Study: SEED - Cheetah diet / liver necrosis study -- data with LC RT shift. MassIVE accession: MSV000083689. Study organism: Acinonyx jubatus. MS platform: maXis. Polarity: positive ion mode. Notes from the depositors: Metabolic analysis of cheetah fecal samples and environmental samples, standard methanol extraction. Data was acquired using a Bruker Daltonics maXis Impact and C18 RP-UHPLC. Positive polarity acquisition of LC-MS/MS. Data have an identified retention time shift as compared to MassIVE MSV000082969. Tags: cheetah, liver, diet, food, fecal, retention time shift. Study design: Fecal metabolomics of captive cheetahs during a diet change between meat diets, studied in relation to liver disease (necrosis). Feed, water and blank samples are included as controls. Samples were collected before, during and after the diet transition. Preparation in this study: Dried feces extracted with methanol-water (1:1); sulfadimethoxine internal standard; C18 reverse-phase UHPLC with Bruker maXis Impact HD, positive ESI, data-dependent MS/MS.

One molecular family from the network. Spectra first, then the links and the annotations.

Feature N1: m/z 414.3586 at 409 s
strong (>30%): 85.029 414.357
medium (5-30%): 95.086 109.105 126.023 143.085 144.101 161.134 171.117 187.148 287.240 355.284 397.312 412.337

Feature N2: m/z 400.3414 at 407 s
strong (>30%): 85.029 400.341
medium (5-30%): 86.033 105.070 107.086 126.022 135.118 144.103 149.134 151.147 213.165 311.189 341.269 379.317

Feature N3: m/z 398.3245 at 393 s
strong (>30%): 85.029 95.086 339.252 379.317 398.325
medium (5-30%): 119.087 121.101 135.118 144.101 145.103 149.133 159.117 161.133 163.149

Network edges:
N1 vs N2: delta m/z 14.017, +CH2
N2 vs N3: delta m/z 2.017, +H2

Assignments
N2: [M+H]+ of CAR 16:0, C23H45NO4 (rule-based lipid annotation).
N1: acylcarnitine; CAR 17:0; C24H47NO4; [M+H]+.
N3: Fragments are those of a acylcarnitine. Mass fits CAR 16:1, C23H43NO4, as [M+H]+.
